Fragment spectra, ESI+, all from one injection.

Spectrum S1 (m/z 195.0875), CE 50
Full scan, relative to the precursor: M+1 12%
peaks = [(49.058, 93), (82.053, 624), (83.060, 100, "C4H7N2+"), (95.060, 177, "C5H7N2+"), (110.071, 950, "C5H8N3+ loss of C3H3NO2"), (122.071, 999, "C6H8N3+ loss of C2H3NO2"), (150.067, 175, "C7H8N3O+ loss of CH3NO"), (167.093, 451, "C7H11N4O+ loss of CO"), (178.061, 145, "C8H8N3O2+ loss of NH3"), (195.088, 523, "C8H11N4O2+ precursor")]
Result: Ion formula C8H11N4O2+; adduct and structure open. Class: Carboxylic acids and derivatives. May be an in-source fragment. It comes off at 398 s.

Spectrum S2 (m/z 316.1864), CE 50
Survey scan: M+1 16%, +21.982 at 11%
peaks = [(56.050, 66, "C3H6N+"), (70.065, 999, "C4H8N+"), (72.081, 463, "C4H10N+"), (74.060, 208, "C3H8NO+"), (84.081, 116, "C5H10N+"), (86.096, 186, "C5H12N+"), (101.071, 109, "C4H9N2O+"), (116.071, 703, "C5H10NO2+"), (128.107, 128, "C7H14NO+"), (173.128, 627, "C8H17N2O2+")]
Result: Likely formula C14H25N3O5 ([M+H]+, ion C14H26N3O5+). It comes off at 398 s.
Ranked candidates for C14H25N3O5 [M+H]+: Thr-Val-Pro, CC(C)C(NC(=O)C(N)C(C)O)C(=O)N1CCCC1C(=O)O 0.20; other 0.80

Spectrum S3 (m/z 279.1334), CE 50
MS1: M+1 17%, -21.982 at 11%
peaks = [(56.049, 50), (70.065, 546, "C4H8N+ pyrrolinium (proline/pyrrolidine immonium)"), (74.060, 50), (86.096, 77, "C5H12N+"), (91.054, 370, "C7H7+ benzyl/tropylium"), (116.071, 697, "C5H10NO2+ from *N1CCCC1C(=O)O"), (119.049, 245, "C8H7O+"), (120.081, 90, "C8H10N+ phenylalanine immonium"), (136.076, 999, "C8H10NO+ tyrosine immonium"), (215.139, 42)]
Result: [M+H]+, C14H18N2O4, NC(Cc1ccc(O)cc1)C(=O)N1CCCC1C(=O)O, tyrosyl-proline [level 2]. It comes off at 398 s.

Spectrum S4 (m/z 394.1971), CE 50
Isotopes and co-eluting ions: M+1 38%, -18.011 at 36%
peaks = [(72.081, 999, "C4H10N+"), (84.044, 351, "C4H6NO+"), (86.096, 162, "C5H12N+"), (102.055, 242, "C4H8NO2+"), (120.080, 735, "C8H10N+"), (138.092, 117, "C8H12NO+"), (156.102, 102, "C8H14NO2+"), (166.086, 260, "C9H12NO2+"), (183.112, 256, "C9H15N2O2+"), (201.123, 408, "C9H17N2O3+")]
Result: Tentative: Glu-Val-Phe (C19H27N3O6, [M+H]+), C(NC(=O)C(N)CCC(=O)O)(C(=O)NC(Cc1ccccc1)C(=O)O)C(C)C, or a close isomer. It comes off at 398 s.

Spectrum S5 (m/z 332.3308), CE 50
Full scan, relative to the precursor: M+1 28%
peaks = [(58.065, 367, "C3H8N+"), (70.065, 25), (72.081, 79, "C4H10N+"), (86.096, 23), (91.054, 999, "C7H7+"), (240.268, 222, "C16H34N+ loss of C7H8"), (332.331, 399, "C23H42N+ precursor")]
Result: Ion formula C23H42N+; adduct and structure open. It comes off at 398 s.

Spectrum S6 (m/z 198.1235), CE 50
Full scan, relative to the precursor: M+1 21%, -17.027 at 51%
peaks = [(69.070, 115, "C5H9+"), (84.081, 633, "C5H10N+"), (97.040, 318, "C4H5N2O+"), (111.056, 123, "C5H7N2O+ loss of C4H9NO"), (125.034, 605, "C5H5N2O2+ loss of C4H11N"), (125.108, 109), (136.075, 96, "C8H10NO+ loss of CH6N2O"), (139.050, 398, "C6H7N2O2+ loss of C3H9N"), (153.102, 389, "C8H13N2O+ loss of CH3NO"), (181.097, 999, "C9H13N2O2+ loss of NH3")]
Result: Ion formula C9H16N3O2+; adduct and structure open. It comes off at 399 s.

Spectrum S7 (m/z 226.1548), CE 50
peaks = [(70.065, 529, "C4H8N+"), (84.081, 217, "C5H10N+"), (96.879, 62), (110.072, 102, "C5H8N3+"), (125.071, 825, "C6H9N2O+"), (154.074, 164, "C7H10N2O2+•"), (176.175, 54), (181.134, 104), (209.128, 999, "C11H17N2O2+ loss of NH3"), (226.155, 171, "C11H20N3O2+ precursor")]
Result: Likely formula C11H19N3O2 ([M+H]+, ion C11H20N3O2+). Class: Carboxylic acids and derivatives. It comes off at 399 s.
Ranked candidates for C11H19N3O2 [M+H]+: NCCCCC1NC(=O)C2CCCN2C1=O 0.30; other 0.70

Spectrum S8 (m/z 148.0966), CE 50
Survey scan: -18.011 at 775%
peaks = [(56.049, 238, "C3H6N+ loss of C3H8O3"), (74.024, 999, "C2H4NO2+ loss of C4H10O"), (84.045, 680, "C4H6NO+ loss of C2H8O2"), (84.081, 385, "C5H10N+ loss of CH2O2 + H2O")]
Result: Ion formula C6H14NO3+; adduct and structure open. Class: Carboxylic acids and derivatives. It comes off at 399 s.

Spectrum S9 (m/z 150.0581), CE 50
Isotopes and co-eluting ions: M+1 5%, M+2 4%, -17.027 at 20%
peaks = [(56.049, 999, "C3H6N+ loss of C2H6O2S"), (61.011, 680, "C2H5S+ loss of C3H7NO2"), (74.024, 66, "C2H4NO2+ loss of C3H8S"), (74.060, 56, "C3H8NO+ loss of C2H4OS"), (84.044, 29, "C4H6NO+ loss of CH6OS"), (87.026, 95, "C4H7S+ loss of CH5NO2"), (102.055, 116, "C4H8NO2+ loss of CH4S"), (104.053, 435, "C4H10NS+ loss of CH2O2"), (133.032, 263, "C5H9O2S+ loss of NH3"), (150.058, 37, "C5H12NO2S+ precursor")]
Result: Methionine, C5H11NO2S, [M+H]+, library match (level 2). SMILES CSCCC(N)C(=O)O Isomers are not excluded. It comes off at 399 s.

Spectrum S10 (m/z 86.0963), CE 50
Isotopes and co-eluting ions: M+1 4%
peaks = [(41.038, 297, "C3H5+ loss of C2H7N"), (42.034, 43, "C2H4N+ loss of C3H8"), (43.054, 276, "C3H7+ loss of C2H5N"), (44.049, 999, "C2H6N+ loss of C3H6"), (57.057, 87), (58.065, 38), (69.070, 362, "C5H9+ loss of NH3"), (86.096, 848, "C5H12N+ precursor")]
Result: Ion formula C5H12N+; adduct and structure open. May be an in-source fragment. It comes off at 399 s.

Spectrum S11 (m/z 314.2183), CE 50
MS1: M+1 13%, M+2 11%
peaks = [(56.049, 253, "C3H6N+"), (69.070, 228, "C5H9+"), (70.065, 999, "C4H8N+"), (86.096, 309, "C5H12N+"), (98.096, 226, "C6H12N+"), (112.086, 150, "C5H10N3+"), (112.112, 741, "C7H14N+"), (141.102, 138, "C7H13N2O+"), (175.119, 184, "C6H15N4O2+"), (314.218, 397, "C14H28N5O3+ precursor")]
Result: Likely formula C14H27N5O3 ([M+H]+, ion C14H28N5O3+). Class: Carboxylic acids and derivatives. It comes off at 399 s.

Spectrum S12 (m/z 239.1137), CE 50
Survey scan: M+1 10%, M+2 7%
peaks = [(82.052, 427), (110.071, 999, "C5H8N3+"), (122.071, 699, "C6H8N3+"), (148.087, 213, "C8H10N3+ loss of C2H5NO3"), (150.066, 212, "C7H8N3O+ loss of C3H7NO2"), (167.093, 451, "C7H11N4O+ loss of C3H4O2"), (193.108, 379, "C9H13N4O+ loss of CH2O2"), (195.088, 686, "C8H11N4O2+ loss of C2H4O"), (221.103, 474, "C10H13N4O2+ loss of H2O"), (239.114, 351, "C10H15N4O3+ precursor")]
Result: Ion formula C10H15N4O3+; adduct and structure open. May be an in-source fragment. It comes off at 399 s.

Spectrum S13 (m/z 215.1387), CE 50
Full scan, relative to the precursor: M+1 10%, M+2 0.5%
peaks = [(55.054, 60, "C4H7+"), (56.049, 32), (70.065, 999, "C4H8N+ pyrrolinium (proline/pyrrolidine immonium)"), (72.081, 338, "C4H10N+ valine immonium"), (74.060, 75, "C3H8NO+"), (86.096, 109, "C5H12N+"), (101.071, 30), (116.071, 309, "C5H10NO2+ from *NC(C(=O)O)C(C)C"), (187.144, 28, "C9H19N2O2+ loss of CO"), (215.139, 39, "C10H19N2O3+ precursor")]
Result: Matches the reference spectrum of H-Pro-Val-OH. Formula C10H18N2O3, ion [M+H]+, structure CC(C)C(NC(=O)C1CCCN1)C(=O)O. Isomers are not excluded. Compound class: Organic acids and derivatives > Carboxylic acids and derivatives. It comes off at 400 s.

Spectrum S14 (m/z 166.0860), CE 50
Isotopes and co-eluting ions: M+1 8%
peaks = [(93.070, 27, "C7H9+ loss of C2H3NO2"), (103.054, 149, "C8H7+ loss of CH5NO2"), (107.049, 27, "C7H7O+ loss of C2H5NO"), (120.081, 999, "C8H10N+ loss of CH2O2")]
Result: Phenylalanine, C9H11NO2, [M+H]+, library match (level 2). SMILES NC(Cc1ccccc1)C(=O)O Regioisomers cannot be ruled out by MS2. It comes off at 400 s.

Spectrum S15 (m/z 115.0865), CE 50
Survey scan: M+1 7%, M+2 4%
peaks = [(70.065, 999, "C4H8N+ loss of CH3NO"), (97.076, 53, "C5H9N2+ loss of H2O"), (115.086, 164, "C5H11N2O+ precursor")]
Result: Ion formula C5H11N2O+; adduct and structure open. Class: Carboxylic acids and derivatives. It comes off at 400 s.
Ranked candidates: 3-aminopiperidin-2-one, NC1CCCNC1=O as [M+H]+ 0.18; Ornithine, NCCCC(N)C(=O)O as [M+H-H2O]+ 0.18; prolinamide, NC(=O)C1CCCN1 as [M+H]+ 0.07; other 0.57

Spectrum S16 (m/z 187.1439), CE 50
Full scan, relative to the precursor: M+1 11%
peaks = [(56.049, 562, "C3H6N+"), (58.065, 297, "C3H8N+"), (69.070, 446, "C5H9+"), (70.065, 999, "C4H8N+"), (74.060, 555, "C3H8NO+"), (84.044, 248, "C4H6NO+"), (86.096, 405, "C5H12N+"), (101.071, 360, "C4H9N2O+ loss of C5H10O"), (124.112, 184, "C8H14N+ loss of CH5NO2"), (142.123, 399, "C8H16NO+ loss of CH3NO")]
Result: Ion formula C9H19N2O2+; adduct and structure open. May be an in-source fragment. It comes off at 400 s.

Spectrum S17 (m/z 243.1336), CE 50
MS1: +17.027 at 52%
peaks = [(68.050, 21), (70.065, 999, "C4H8N+"), (84.045, 27), (84.081, 137, "C5H10N+"), (86.096, 55, "C5H12N+"), (98.060, 40), (98.096, 177, "C6H12N+"), (180.101, 46, "C10H14NO2+ loss of CH5NO2"), (197.128, 53, "C10H17N2O2+ loss of CH2O2"), (243.134, 101, "C11H19N2O4+ precursor")]
Result: Likely formula C11H18N2O4 ([M+H]+, ion C11H19N2O4+). It comes off at 400 s.

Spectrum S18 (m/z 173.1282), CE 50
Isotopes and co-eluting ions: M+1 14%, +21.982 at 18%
peaks = [(55.054, 384, "C4H7+"), (56.049, 935, "C3H6N+"), (58.065, 348, "C3H8N+"), (70.065, 560, "C4H8N+"), (72.081, 999, "C4H10N+"), (74.060, 338, "C3H8NO+ loss of C5H9NO"), (86.096, 442, "C5H12N+ loss of C3H5NO2"), (101.071, 503, "C4H9N2O+ loss of C4H8O"), (110.096, 657, "C7H12N+ loss of CH5NO2"), (128.107, 843, "C7H14NO+ loss of CH3NO")]
Result: Ion formula C8H17N2O2+; adduct and structure open. It comes off at 400 s.

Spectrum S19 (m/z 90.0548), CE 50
peaks = [(41.038, 27), (44.049, 999, "C2H6N+ loss of CH2O2"), (72.081, 46), (90.055, 52, "C3H8NO2+ precursor")]
Result: Ion formula C3H8NO2+; adduct and structure open. May be an in-source fragment. It comes off at 400 s.

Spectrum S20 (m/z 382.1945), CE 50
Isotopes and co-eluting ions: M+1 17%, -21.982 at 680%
peaks = [(72.081, 118, "C4H10N+"), (86.097, 160, "C5H12N+"), (110.071, 999, "C5H8N3+"), (152.032, 122, "C5H7NNaO3+"), (166.061, 126, "C7H8N3O2+"), (170.042, 191, "C5H9NNaO4+"), (251.150, 157), (253.152, 128, "C11H22N2NaO3+"), (269.161, 116), (382.196, 389, "C16H29N3NaO6+ precursor")]
Result: Likely formula C16H29N3O6 ([M+Na]+, ion C16H29N3NaO6+). It comes off at 400 s.
Ranked candidates for C16H29N3O6 [M+Na]+: Ile-Val-Glu, CCC(C)C(N)C(=O)NC(C(=O)NC(CCC(=O)O)C(=O)O)C(C)C 0.14; Leu-Val-Glu, CC(C)CC(N)C(=O)NC(C(=O)NC(CCC(=O)O)C(=O)O)C(C)C 0.09; other 0.77

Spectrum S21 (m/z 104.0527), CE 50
peaks = [(56.049, 572, "C3H6N+ loss of CH4S"), (58.065, 36), (60.081, 33), (61.011, 999, "C2H5S+ loss of C2H5N"), (87.044, 21)]
Result: Ion formula C4H10NS+; adduct and structure open. May be an in-source fragment. It comes off at 400 s.

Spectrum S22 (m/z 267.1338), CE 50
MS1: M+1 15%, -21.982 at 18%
peaks = [(56.049, 117, "C3H6N+"), (58.065, 23, "C3H8N+"), (74.060, 453, "C3H8NO+"), (103.054, 64), (120.081, 999, "C8H10N+"), (166.086, 83, "C9H12NO2+")]
Result: [M+H]+ of C13H18N2O4. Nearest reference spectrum H-Thr-Phe-OH, CC(O)C(N)C(=O)NC(Cc1ccccc1)C(=O)O; the fit is partial, so an isomer is as likely. It comes off at 401 s.

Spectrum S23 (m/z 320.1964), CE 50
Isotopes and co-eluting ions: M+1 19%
peaks = [(56.049, 68, "C3H6N+"), (58.065, 487, "C3H8N+"), (70.065, 127, "C4H8N+"), (82.065, 88, "C5H8N+"), (84.081, 999, "C5H10N+"), (110.096, 724, "C7H12N+"), (120.081, 78, "C8H10N+"), (127.123, 114, "C7H15N2+"), (173.128, 119, "C8H17N2O2+"), (303.170, 95, "C17H23N2O3+ loss of NH3")]
Result: Likely formula C17H25N3O3 ([M+H]+, ion C17H26N3O3+). Class: Carboxylic acids and derivatives. It comes off at 401 s.

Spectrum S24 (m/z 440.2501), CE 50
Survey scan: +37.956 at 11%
peaks = [(56.050, 34), (70.065, 999, "C4H8N+"), (72.081, 58, "C4H10N+"), (127.087, 135, "C6H11N2O+"), (153.103, 38), (155.081, 95, "C7H11N2O2+"), (169.134, 158, "C9H17N2O+"), (187.108, 147, "C8H15N2O3+"), (197.127, 34), (244.130, 47)]
Result: Likely formula C20H33N5O6 ([M+H]+, ion C20H34N5O6+). Class: Polypeptides. It comes off at 401 s.
Ranked candidates for C20H33N5O6 [M+H]+: CC(NC(=O)C1CCCN1C(=O)CNC(=O)C(NC(=O)C1CCCN1)C(C)C)C(=O)O (in silico) 0.17; CC(NC(=O)C1CCCN1C(=O)CNC(=O)C1CCCN1C(=O)C(N)C(C)C)C(=O)O (in silico) 0.03; other 0.80

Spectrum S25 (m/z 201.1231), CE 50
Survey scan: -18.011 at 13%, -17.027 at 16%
peaks = [(55.054, 207, "C4H7+"), (56.050, 273, "C3H6N+"), (58.065, 128, "C3H8N+"), (60.045, 119, "C2H6NO+"), (72.081, 999, "C4H10N+"), (74.060, 776, "C3H8NO+"), (85.084, 106), (86.096, 809, "C5H12N+"), (128.107, 221, "C7H14NO+ loss of C2H3NO2"), (173.129, 198, "C8H17N2O2+ loss of CO")]
Result: Ion formula C9H17N2O3+; adduct and structure open. Class: Carboxylic acids and derivatives. It comes off at 401 s.

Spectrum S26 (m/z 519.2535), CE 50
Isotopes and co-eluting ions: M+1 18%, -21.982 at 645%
peaks = [(70.065, 92, "C4H8N+"), (248.138, 118), (276.133, 48), (305.161, 67, "C15H21N4O3+"), (351.161, 183, "C11H23N6O7+"), (447.227, 39), (448.215, 675, "C19H31N5NaO6+ loss of C3H5NO"), (449.652, 37), (519.253, 999, "C22H36N6NaO7+ precursor")]
Result: Likely formula C22H36N6O7 ([M+Na]+, ion C22H36N6NaO7+). Class: Polypeptides. It comes off at 401 s.
Ranked candidates for C22H36N6O7 [M+Na]+: CC(NC(=O)C1CCCN1C(=O)CNC(=O)C(NC(=O)C1CCCN1C(=O)CN)C(C)C)C(=O)O 0.38; other 0.62

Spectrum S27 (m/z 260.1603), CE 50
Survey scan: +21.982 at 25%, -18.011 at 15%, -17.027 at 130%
peaks = [(69.070, 104, "C5H9+"), (75.055, 100, "C2H7N2O+"), (84.081, 264, "C5H10N+"), (86.096, 999, "C5H12N+"), (143.118, 597, "C7H15N2O+"), (198.111, 86)]
Result: Likely formula C11H21N3O4 ([M+H]+, ion C11H22N3O4+). It comes off at 401 s.
Ranked candidates for C11H21N3O4 [M+H]+: Gly-Ile-Ala, CCC(C)C(NC(=O)CN)C(=O)NC(C)C(=O)O 0.22; Gly-Leu-Ala, CC(C)CC(NC(=O)CN)C(=O)NC(C)C(=O)O 0.06; Gly-Ala-Ile, CCC(C)C(NC(=O)C(C)NC(=O)CN)C(=O)O 0.05; other 0.67

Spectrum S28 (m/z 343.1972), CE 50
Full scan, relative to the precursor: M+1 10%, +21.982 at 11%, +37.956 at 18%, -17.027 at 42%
peaks = [(55.054, 23), (70.065, 999, "C4H8N+"), (72.081, 165, "C4H10N+"), (84.081, 30), (127.086, 167, "C6H11N2O+"), (155.081, 85, "C7H11N2O2+"), (187.108, 273, "C8H15N2O3+"), (244.129, 70, "C10H18N3O4+ loss of C5H9NO")]
Result: Likely formula C15H26N4O5 ([M+H]+, ion C15H27N4O5+). Class: Polypeptides. It comes off at 402 s.
Ranked candidates for C15H26N4O5 [M+H]+: CC(NC(=O)C1CCCN1C(=O)CNC(=O)C(N)C(C)C)C(=O)O (in silico) 0.23; other 0.77

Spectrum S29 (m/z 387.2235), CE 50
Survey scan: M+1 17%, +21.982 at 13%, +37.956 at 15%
peaks = [(56.049, 50, "C3H6N+"), (70.065, 999, "C4H8N+"), (72.081, 109, "C4H10N+"), (74.060, 45, "C3H8NO+"), (84.081, 57, "C5H10N+"), (86.097, 61, "C5H12N+"), (127.087, 71, "C6H11N2O+"), (155.082, 61, "C7H11N2O2+"), (173.128, 123, "C8H17N2O2+"), (187.107, 287, "C8H15N2O3+")]
Result: Likely formula C17H30N4O6 ([M+H]+, ion C17H31N4O6+). It comes off at 402 s.
Ranked candidates for C17H30N4O6 [M+H]+: CC(NC(=O)C1CCCN1C(=O)C(NC(=O)C(N)C(C)O)C(C)C)C(=O)O (in silico) 0.18; CC(C)C(NC(=O)C(N)C(C)O)C(=O)N1CCCC1C(=O)N(C)CC(=O)O 0.06; other 0.76

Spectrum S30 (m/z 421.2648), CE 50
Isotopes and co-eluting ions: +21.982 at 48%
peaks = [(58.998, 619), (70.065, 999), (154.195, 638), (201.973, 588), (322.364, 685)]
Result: No confident match or formula. It comes off at 402 s.

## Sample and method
Acquired on: Thermo Orbitrap Exploris 240
Run type: pooled QC
Sample: material: Bacterial cells
Title: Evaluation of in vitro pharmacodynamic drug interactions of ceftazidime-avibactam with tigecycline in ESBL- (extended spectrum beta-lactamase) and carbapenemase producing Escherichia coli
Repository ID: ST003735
